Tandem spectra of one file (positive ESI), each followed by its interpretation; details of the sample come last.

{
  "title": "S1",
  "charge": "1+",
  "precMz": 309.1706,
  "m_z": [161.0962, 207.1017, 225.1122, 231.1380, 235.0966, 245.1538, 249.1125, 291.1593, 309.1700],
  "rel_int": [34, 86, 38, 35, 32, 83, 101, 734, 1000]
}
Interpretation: The ion is C17H25O5+. (p = 1.00). RT = 9.1 min.
Annotated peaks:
309.1700 = precursor
291.1593 = C17H23O4+
249.1125 = C14H17O4+
245.1538 = C16H21O2+
235.0966 = C13H15O4+
231.1380 = C15H19O2+
225.1122 = C12H17O4+
207.1017 = C12H15O3+
161.0962 = C11H13O+

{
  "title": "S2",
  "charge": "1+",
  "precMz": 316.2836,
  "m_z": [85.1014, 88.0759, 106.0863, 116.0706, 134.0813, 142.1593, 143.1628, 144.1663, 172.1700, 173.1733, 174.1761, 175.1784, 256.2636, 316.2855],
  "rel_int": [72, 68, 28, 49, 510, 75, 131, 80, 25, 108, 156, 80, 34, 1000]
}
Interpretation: The ion is C18H38NO3+. (p = 0.94). RT = 9.1 min.
Annotated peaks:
316.2855 = precursor
256.2636 = C16H34NO+
172.1700 = C10H22NO+
142.1593 = C9H20N+
134.0813 = C5H12NO3+
116.0706 = C5H10NO2+
106.0863 = C4H12NO2+
88.0759 = C4H10NO+
85.1014 = C6H13+

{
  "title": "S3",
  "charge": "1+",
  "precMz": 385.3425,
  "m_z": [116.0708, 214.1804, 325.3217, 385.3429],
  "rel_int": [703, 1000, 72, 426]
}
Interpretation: Ion C22H45N2O3+, likely [M+H]+ of C22H44N2O3; structure open. Class: Organonitrogen compounds. (p = 0.99). RT = 9.1 min.
Annotated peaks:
385.3429 = precursor
325.3217 = C20H41N2O+
214.1804 = C12H24NO2+
116.0708 = C5H10NO2+

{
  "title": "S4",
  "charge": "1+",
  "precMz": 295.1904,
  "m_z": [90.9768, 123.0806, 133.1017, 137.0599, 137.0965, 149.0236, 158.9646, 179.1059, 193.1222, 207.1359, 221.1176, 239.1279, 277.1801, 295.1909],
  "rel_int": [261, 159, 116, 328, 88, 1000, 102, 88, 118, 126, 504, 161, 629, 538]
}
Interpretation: Ion C17H27O4+, likely [M+H]+ of C17H26O4; structure open. (p = 0.84). RT = 9.1 min.
Annotated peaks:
295.1909 = precursor
277.1801 = C17H25O3+
239.1279 = C13H19O4+
221.1176 = C13H17O3+
193.1222 = C12H17O2+
179.1059 = C11H15O2+
149.0236 = C8H5O3+
137.0965 = C9H13O+
137.0599 = C8H9O2+
133.1017 = C10H13+
123.0806 = C8H11O+

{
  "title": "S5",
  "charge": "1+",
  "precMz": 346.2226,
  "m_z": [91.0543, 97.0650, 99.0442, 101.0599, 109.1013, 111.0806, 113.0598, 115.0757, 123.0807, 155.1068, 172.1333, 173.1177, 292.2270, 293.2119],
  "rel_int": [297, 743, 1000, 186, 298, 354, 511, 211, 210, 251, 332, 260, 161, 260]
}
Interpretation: The ion is C17H32NO6+. (p = 0.97). RT = 9.1 min.
Annotated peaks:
173.1177 = C9H17O3+
172.1333 = C9H18NO2+
155.1068 = C9H15O2+
123.0807 = C8H11O+
115.0757 = C6H11O2+
113.0598 = C6H9O2+
111.0806 = C7H11O+
109.1013 = C8H13+
101.0599 = C5H9O2+
99.0442 = C5H7O2+
97.0650 = C6H9O+
91.0543 = C7H7+

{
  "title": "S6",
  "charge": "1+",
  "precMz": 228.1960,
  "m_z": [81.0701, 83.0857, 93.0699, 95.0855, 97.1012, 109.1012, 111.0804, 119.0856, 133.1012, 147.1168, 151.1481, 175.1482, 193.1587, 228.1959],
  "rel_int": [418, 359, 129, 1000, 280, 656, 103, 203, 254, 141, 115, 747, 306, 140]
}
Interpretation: The ion is C13H26NO2+. Class: Fatty Acyls. (p = 1.00). RT = 9.2 min.
Annotated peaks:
228.1959 = precursor
193.1587 = C13H21O+
175.1482 = C13H19+
151.1481 = C11H19+
147.1168 = C11H15+
133.1012 = C10H13+
119.0856 = C9H11+
111.0804 = C7H11O+
109.1012 = C8H13+
97.1012 = C7H13+
95.0855 = C7H11+
93.0699 = C7H9+
83.0857 = C6H11+
81.0701 = C6H9+

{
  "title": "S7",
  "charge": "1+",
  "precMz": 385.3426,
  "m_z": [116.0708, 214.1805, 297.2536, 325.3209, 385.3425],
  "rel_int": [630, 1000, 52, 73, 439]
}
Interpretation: Ion C22H45N2O3+, likely [M+H]+ of C22H44N2O3; structure open. Class: Organonitrogen compounds. (p = 0.99). RT = 9.2 min.
Annotated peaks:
385.3425 = precursor
325.3209 = C20H41N2O+
297.2536 = C17H33N2O2+
214.1805 = C12H24NO2+
116.0708 = C5H10NO2+

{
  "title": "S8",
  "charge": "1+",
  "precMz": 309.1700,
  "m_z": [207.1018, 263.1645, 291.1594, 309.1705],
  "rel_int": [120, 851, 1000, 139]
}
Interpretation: Ion C17H25O5+, likely [M+H]+ of C17H24O5; structure open. (p = 0.93). RT = 9.2 min.
Annotated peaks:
309.1705 = precursor
291.1594 = C17H23O4+
263.1645 = C16H23O3+
207.1018 = C12H15O3+

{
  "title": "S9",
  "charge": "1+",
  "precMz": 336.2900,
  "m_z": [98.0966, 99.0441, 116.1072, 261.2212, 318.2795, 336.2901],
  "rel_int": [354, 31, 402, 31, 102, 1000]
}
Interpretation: Ion C21H38NO2+, likely [M+H]+ of C21H37NO2; structure open. (p = 0.96). RT = 9.2 min.
Annotated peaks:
336.2901 = precursor
318.2795 = C21H36NO+
261.2212 = C18H29O+
116.1072 = C6H14NO+
99.0441 = C5H7O2+
98.0966 = C6H12N+

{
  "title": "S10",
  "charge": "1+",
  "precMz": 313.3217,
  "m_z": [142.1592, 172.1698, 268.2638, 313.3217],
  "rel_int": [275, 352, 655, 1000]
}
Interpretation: Ion C19H41N2O+, likely [M+H]+ of C19H40N2O; structure open. (p = 0.96). RT = 9.3 min.
Possible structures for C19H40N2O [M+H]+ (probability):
N-[3-(dimethylamino)propyl]tetradecanamide, CCCCCCCCCCCCCC(=O)NCCCN(C)C: 0.30
CCCCCCCCNCCC(=O)NCCCCCCCC (in silico): 0.03
none of these: 0.67
Annotated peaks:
313.3217 = precursor
268.2638 = C17H34NO+
172.1698 = C10H22NO+
142.1592 = C9H20N+

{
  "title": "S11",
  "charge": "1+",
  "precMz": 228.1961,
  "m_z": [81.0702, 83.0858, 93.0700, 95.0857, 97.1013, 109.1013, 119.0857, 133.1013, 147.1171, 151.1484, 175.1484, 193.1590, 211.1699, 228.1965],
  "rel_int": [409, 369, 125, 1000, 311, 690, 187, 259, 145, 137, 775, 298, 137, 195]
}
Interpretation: The ion is C13H26NO2+. Class: Fatty Acyls. (p = 1.00). RT = 9.3 min.
Annotated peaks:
228.1965 = precursor
211.1699 = C13H23O2+
193.1590 = C13H21O+
175.1484 = C13H19+
151.1484 = C11H19+
147.1171 = C11H15+
133.1013 = C10H13+
119.0857 = C9H11+
109.1013 = C8H13+
97.1013 = C7H13+
95.0857 = C7H11+
93.0700 = C7H9+
83.0858 = C6H11+
81.0702 = C6H9+

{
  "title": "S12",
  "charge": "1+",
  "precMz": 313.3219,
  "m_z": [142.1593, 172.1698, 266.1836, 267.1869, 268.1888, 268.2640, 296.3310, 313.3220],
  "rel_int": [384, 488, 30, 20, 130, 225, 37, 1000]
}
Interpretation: Ion C19H41N2O+, likely [M+H]+ of C19H40N2O; structure open. (p = 0.91). RT = 9.4 min.
Possible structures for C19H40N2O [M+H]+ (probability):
N-[3-(dimethylamino)propyl]tetradecanamide, CCCCCCCCCCCCCC(=O)NCCCN(C)C: 0.30
CCCCCCCCNCCC(=O)NCCCCCCCC (in silico): 0.03
none of these: 0.67
Annotated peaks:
313.3220 = precursor
268.2640 = C17H34NO+
172.1698 = C10H22NO+
142.1593 = C9H20N+

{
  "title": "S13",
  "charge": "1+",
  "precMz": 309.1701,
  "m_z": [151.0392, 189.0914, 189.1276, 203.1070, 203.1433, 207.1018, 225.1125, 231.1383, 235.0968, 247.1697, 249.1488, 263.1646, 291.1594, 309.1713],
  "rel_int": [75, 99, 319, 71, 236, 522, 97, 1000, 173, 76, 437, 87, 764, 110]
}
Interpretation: The ion is C17H25O5+. (p = 1.00). RT = 9.4 min.
Annotated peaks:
309.1713 = precursor
291.1594 = C17H23O4+
263.1646 = C16H23O3+
249.1488 = C15H21O3+
247.1697 = C16H23O2+
235.0968 = C13H15O4+
231.1383 = C15H19O2+
225.1125 = C12H17O4+
207.1018 = C12H15O3+
203.1433 = C14H19O+
203.1070 = C13H15O2+
189.1276 = C13H17O+
189.0914 = C12H13O2+
151.0392 = C8H7O3+

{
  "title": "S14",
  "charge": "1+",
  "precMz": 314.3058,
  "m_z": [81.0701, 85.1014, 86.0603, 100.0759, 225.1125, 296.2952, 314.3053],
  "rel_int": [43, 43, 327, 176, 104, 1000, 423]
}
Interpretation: Ion C19H40NO2+, likely [M+H]+ of C19H39NO2; structure open. (p = 0.87). RT = 9.5 min.
Annotated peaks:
314.3053 = precursor
296.2952 = C19H38NO+
100.0759 = C5H10NO+
86.0603 = C4H8NO+
85.1014 = C6H13+
81.0701 = C6H9+

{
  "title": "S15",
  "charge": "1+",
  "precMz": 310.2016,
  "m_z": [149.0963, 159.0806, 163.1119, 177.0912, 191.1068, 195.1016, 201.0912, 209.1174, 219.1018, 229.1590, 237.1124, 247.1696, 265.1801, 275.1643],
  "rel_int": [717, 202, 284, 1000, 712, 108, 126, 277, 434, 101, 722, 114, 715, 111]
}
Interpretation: Ion C17H28NO4+, likely [M+NH4]+ of C17H24O4; structure open. (p = 0.95). RT = 9.5 min.
Annotated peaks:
275.1643 = C17H23O3+
265.1801 = C16H25O3+
247.1696 = C16H23O2+
237.1124 = C13H17O4+
229.1590 = C16H21O+
209.1174 = C12H17O3+
195.1016 = C11H15O3+
191.1068 = C12H15O2+
177.0912 = C11H13O2+
163.1119 = C11H15O+
159.0806 = C11H11O+
149.0963 = C10H13O+

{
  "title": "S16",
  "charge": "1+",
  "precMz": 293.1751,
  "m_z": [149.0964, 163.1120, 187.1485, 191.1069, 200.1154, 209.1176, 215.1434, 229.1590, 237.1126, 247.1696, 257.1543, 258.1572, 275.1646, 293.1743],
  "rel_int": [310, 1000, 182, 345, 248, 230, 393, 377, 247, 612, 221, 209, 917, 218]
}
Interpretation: The ion is C17H25O4+. (p = 0.99). RT = 9.5 min.
Annotated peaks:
293.1743 = precursor
275.1646 = C17H23O3+
257.1543 = C17H21O2+
247.1696 = C16H23O2+
237.1126 = C13H17O4+
229.1590 = C16H21O+
215.1434 = C15H19O+
209.1176 = C12H17O3+
191.1069 = C12H15O2+
187.1485 = C14H19+
163.1120 = C11H15O+
149.0964 = C10H13O+

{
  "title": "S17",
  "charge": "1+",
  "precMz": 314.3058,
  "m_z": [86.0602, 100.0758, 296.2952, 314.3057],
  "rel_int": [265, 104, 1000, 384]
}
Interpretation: Ion C19H40NO2+, likely [M+H]+ of C19H39NO2; structure open. (p = 0.89). RT = 9.6 min.
Annotated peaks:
314.3057 = precursor
296.2952 = C19H38NO+
100.0758 = C5H10NO+
86.0602 = C4H8NO+

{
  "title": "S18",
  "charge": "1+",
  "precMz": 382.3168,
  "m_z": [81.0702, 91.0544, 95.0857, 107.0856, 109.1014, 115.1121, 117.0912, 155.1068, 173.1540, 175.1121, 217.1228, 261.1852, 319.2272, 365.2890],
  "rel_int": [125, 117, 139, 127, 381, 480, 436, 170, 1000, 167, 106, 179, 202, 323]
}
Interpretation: Ion C19H44NO6+, likely [M+NH4]+ of C19H40O6; structure open. Class: Organooxygen compounds. (p = 0.92). RT = 9.6 min.
Possible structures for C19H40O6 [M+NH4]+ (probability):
5,8,11,14-tetramethyl-4,7,10,13,16-pentaoxaicosan-2-ol, CCCCOCC(C)OCC(C)OCC(C)OCC(C)OCC(C)O: 0.07
CCCCOC(C)COC(C)COC(C)COC(C)COC(C)CO: 0.04
none of these: 0.89
Annotated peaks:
365.2890 = C19H41O6+
175.1121 = C12H15O+
173.1540 = C10H21O2+
155.1068 = C9H15O2+
117.0912 = C6H13O2+
115.1121 = C7H15O+
109.1014 = C8H13+
107.0856 = C8H11+
95.0857 = C7H11+
91.0544 = C7H7+
81.0702 = C6H9+

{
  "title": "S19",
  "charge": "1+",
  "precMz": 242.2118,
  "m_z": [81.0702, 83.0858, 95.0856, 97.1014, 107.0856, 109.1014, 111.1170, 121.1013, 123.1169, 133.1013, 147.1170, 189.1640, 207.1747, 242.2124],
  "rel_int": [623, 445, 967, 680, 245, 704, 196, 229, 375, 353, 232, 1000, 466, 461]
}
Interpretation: The ion is C14H28NO2+. (p = 1.00). RT = 9.7 min.
Annotated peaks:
242.2124 = precursor
207.1747 = C14H23O+
189.1640 = C14H21+
147.1170 = C11H15+
133.1013 = C10H13+
123.1169 = C9H15+
121.1013 = C9H13+
111.1170 = C8H15+
109.1014 = C8H13+
107.0856 = C8H11+
97.1014 = C7H13+
95.0856 = C7H11+
83.0858 = C6H11+
81.0702 = C6H9+

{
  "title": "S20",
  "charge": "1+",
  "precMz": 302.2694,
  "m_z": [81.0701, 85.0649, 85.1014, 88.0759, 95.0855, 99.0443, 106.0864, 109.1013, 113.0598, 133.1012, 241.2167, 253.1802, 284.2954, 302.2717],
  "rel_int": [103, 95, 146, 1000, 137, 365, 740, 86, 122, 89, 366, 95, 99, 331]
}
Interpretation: Ion C17H36NO3+, likely [M+H]+ of C17H35NO3; structure open. (p = 0.72). RT = 9.7 min.
Annotated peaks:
302.2717 = precursor
241.2167 = C15H29O2+
133.1012 = C10H13+
113.0598 = C6H9O2+
109.1013 = C8H13+
106.0864 = C4H12NO2+
99.0443 = C5H7O2+
95.0855 = C7H11+
88.0759 = C4H10NO+
85.1014 = C6H13+
85.0649 = C5H9O+
81.0701 = C6H9+

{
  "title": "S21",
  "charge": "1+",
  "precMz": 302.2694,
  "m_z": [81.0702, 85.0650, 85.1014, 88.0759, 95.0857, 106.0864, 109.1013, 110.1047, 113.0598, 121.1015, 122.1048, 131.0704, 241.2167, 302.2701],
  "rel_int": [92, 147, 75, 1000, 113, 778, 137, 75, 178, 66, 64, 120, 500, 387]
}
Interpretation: Ion C17H36NO3+, likely [M+H]+ of C17H35NO3; structure open. Class: Fatty Acyls. (p = 0.94). RT = 9.8 min.
Possible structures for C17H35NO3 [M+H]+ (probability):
N,N-bis(2-hydroxyethyl)tridecanamide, CCCCCCCCCCCCC(=O)N(CCO)CCO: 0.48
2-(2-hydroxyethylamino)ethyl tridecanoate, CCCCCCCCCCCCC(=O)OCCNCCO: 0.06
none of these: 0.46
Annotated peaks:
302.2701 = precursor
241.2167 = C15H29O2+
131.0704 = C6H11O3+
121.1015 = C9H13+
113.0598 = C6H9O2+
109.1013 = C8H13+
106.0864 = C4H12NO2+
95.0857 = C7H11+
88.0759 = C4H10NO+
85.1014 = C6H13+
85.0650 = C5H9O+
81.0702 = C6H9+

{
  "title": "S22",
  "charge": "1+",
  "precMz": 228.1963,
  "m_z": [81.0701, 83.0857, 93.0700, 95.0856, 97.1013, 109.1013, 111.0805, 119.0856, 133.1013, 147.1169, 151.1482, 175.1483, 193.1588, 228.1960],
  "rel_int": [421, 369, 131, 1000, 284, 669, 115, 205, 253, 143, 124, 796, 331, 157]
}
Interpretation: The ion is C13H26NO2+. Class: Fatty Acyls. (p = 1.00). RT = 9.8 min.
Annotated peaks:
228.1960 = precursor
193.1588 = C13H21O+
175.1483 = C13H19+
151.1482 = C11H19+
147.1169 = C11H15+
133.1013 = C10H13+
119.0856 = C9H11+
111.0805 = C7H11O+
109.1013 = C8H13+
97.1013 = C7H13+
95.0856 = C7H11+
93.0700 = C7H9+
83.0857 = C6H11+
81.0701 = C6H9+

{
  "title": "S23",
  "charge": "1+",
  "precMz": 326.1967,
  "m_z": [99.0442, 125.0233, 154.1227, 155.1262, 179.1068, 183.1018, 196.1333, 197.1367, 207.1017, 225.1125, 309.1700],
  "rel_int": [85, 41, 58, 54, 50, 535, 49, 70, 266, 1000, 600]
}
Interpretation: The ion is C17H28NO5+. (p = 0.98). RT = 9.9 min.
Annotated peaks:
309.1700 = C17H25O5+
225.1125 = C12H17O4+
207.1017 = C12H15O3+
196.1333 = C11H18NO2+
183.1018 = C10H15O3+
179.1068 = C11H15O2+
154.1227 = C9H16NO+
125.0233 = C6H5O3+
99.0442 = C5H7O2+

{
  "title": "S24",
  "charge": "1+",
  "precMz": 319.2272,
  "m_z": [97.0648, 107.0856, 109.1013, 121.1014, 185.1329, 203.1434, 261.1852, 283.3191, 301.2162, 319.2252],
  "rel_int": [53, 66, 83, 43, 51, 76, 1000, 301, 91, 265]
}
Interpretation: The ion is C20H31O3+. (p = 1.00). RT = 9.9 min.
Annotated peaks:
319.2252 = precursor
301.2162 = C20H29O2+
261.1852 = C17H25O2+
203.1434 = C14H19O+
185.1329 = C14H17+
121.1014 = C9H13+
109.1013 = C8H13+
107.0856 = C8H11+
97.0648 = C6H9O+

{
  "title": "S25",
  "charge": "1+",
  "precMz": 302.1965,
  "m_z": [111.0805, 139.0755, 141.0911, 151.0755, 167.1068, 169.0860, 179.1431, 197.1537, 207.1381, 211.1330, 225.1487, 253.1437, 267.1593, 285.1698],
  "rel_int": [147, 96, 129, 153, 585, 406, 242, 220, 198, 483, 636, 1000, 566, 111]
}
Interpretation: The ion is C15H28NO5+. (p = 1.00). RT = 9.9 min.
Annotated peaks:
285.1698 = C15H25O5+
267.1593 = C15H23O4+
253.1437 = C14H21O4+
225.1487 = C13H21O3+
211.1330 = C12H19O3+
207.1381 = C13H19O2+
197.1537 = C12H21O2+
179.1431 = C12H19O+
169.0860 = C9H13O3+
167.1068 = C10H15O2+
151.0755 = C9H11O2+
141.0911 = C8H13O2+
139.0755 = C8H11O2+
111.0805 = C7H11O+

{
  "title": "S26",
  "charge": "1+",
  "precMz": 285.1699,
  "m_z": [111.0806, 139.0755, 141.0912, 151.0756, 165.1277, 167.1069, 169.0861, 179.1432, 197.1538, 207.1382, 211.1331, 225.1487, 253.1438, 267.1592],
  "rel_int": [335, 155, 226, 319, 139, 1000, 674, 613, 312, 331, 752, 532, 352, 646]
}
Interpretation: The ion is C15H25O5+. (p = 0.99). RT = 9.9 min.
Annotated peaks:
267.1592 = C15H23O4+
253.1438 = C14H21O4+
225.1487 = C13H21O3+
211.1331 = C12H19O3+
207.1382 = C13H19O2+
197.1538 = C12H21O2+
179.1432 = C12H19O+
169.0861 = C9H13O3+
167.1069 = C10H15O2+
165.1277 = C11H17O+
151.0756 = C9H11O2+
141.0912 = C8H13O2+
139.0755 = C8H11O2+
111.0806 = C7H11O+

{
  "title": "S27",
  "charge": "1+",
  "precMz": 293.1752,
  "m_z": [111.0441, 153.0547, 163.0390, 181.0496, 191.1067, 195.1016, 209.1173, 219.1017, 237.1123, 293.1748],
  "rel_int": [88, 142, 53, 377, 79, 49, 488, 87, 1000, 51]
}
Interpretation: The ion is C17H25O4+. (p = 0.99). RT = 10.0 min.
Annotated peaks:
293.1748 = precursor
237.1123 = C13H17O4+
219.1017 = C13H15O3+
209.1173 = C12H17O3+
195.1016 = C11H15O3+
191.1067 = C12H15O2+
181.0496 = C9H9O4+
163.0390 = C9H7O3+
153.0547 = C8H9O3+
111.0441 = C6H7O2+

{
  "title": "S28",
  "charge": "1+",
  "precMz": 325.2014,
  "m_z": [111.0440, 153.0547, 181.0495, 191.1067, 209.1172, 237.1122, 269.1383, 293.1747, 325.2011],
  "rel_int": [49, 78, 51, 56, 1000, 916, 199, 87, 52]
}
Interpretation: Tentative composition C18H29O5+. (p = 0.84). RT = 10.0 min.
Annotated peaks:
325.2011 = precursor
293.1747 = C17H25O4+
269.1383 = C14H21O5+
237.1122 = C13H17O4+
209.1172 = C12H17O3+
191.1067 = C12H15O2+
181.0495 = C9H9O4+
153.0547 = C8H9O3+
111.0440 = C6H7O2+

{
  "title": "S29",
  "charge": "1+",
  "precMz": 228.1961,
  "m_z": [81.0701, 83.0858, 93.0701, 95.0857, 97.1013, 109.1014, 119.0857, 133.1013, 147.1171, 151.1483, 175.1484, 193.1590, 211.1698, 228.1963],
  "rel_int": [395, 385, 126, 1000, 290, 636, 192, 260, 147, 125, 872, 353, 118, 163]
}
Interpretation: The ion is C13H26NO2+. Class: Fatty Acyls. (p = 1.00). RT = 10.1 min.
Annotated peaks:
228.1963 = precursor
211.1698 = C13H23O2+
193.1590 = C13H21O+
175.1484 = C13H19+
151.1483 = C11H19+
147.1171 = C11H15+
133.1013 = C10H13+
119.0857 = C9H11+
109.1014 = C8H13+
97.1013 = C7H13+
95.0857 = C7H11+
93.0701 = C7H9+
83.0858 = C6H11+
81.0701 = C6H9+

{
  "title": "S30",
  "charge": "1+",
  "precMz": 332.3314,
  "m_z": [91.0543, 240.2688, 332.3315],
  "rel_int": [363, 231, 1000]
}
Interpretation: Benzyl-dimethyl-tetradecylammonium, CCCCCCCCCCCCCC[N+](C)(C)Cc1ccccc1 or a close isomer (C23H42N, [M]+). Class: Benzene and substituted derivatives. (p = 0.98). RT = 10.1 min.
Possible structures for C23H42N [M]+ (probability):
Benzyl-dimethyl-tetradecylammonium, CCCCCCCCCCCCCC[N+](C)(C)Cc1ccccc1: 0.98
none of these: 0.02
Annotated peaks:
332.3315 = precursor
240.2688 = C16H34N+
91.0543 = C7H7+

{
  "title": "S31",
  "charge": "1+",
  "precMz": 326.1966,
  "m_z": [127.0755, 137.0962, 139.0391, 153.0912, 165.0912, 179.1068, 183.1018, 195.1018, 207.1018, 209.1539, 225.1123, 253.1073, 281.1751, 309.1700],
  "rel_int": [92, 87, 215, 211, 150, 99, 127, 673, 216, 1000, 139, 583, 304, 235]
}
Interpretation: Ion C17H28NO5+, likely [M+NH4]+ of C17H24O5; structure open. (p = 0.87). RT = 10.2 min.
Annotated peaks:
309.1700 = C17H25O5+
281.1751 = C16H25O4+
253.1073 = C13H17O5+
225.1123 = C12H17O4+
209.1539 = C13H21O2+
207.1018 = C12H15O3+
195.1018 = C11H15O3+
183.1018 = C10H15O3+
179.1068 = C11H15O2+
165.0912 = C10H13O2+
153.0912 = C9H13O2+
139.0391 = C7H7O3+
137.0962 = C9H13O+
127.0755 = C7H11O2+

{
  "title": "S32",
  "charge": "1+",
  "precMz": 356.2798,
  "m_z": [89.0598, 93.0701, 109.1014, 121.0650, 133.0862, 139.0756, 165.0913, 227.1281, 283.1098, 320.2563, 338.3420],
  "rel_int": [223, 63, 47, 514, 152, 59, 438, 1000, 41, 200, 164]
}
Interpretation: Ion C20H38NO4+, likely [M+NH4]+ of C20H34O4; structure open. Class: Benzene and substituted derivatives. (p = 0.95). RT = 10.3 min.
Possible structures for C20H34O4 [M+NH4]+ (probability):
CC(C)(C)CC(C)(C)c1ccc(OCCOCCOCCO)cc1: 0.49
none of these: 0.51
Annotated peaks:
227.1281 = C12H19O4+
165.0913 = C10H13O2+
139.0756 = C8H11O2+
121.0650 = C8H9O+
109.1014 = C8H13+
93.0701 = C7H9+

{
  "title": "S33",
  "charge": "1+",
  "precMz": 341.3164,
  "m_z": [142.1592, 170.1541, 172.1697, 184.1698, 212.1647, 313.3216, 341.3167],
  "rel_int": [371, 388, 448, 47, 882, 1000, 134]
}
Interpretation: The ion is C20H41N2O2+. (p = 1.00). RT = 10.3 min.
Annotated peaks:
341.3167 = precursor
313.3216 = C19H41N2O+
212.1647 = C12H22NO2+
184.1698 = C11H22NO+
172.1697 = C10H22NO+
170.1541 = C10H20NO+
142.1592 = C9H20N+

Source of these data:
Source given for the study: Ocean Environmental Samples
Instrument: Q Exactive
Method: Q Exactive LC-MS
Data set: 220420 PlumesBlooms EnvMetabOrbi
Keywords: Ocean
Repository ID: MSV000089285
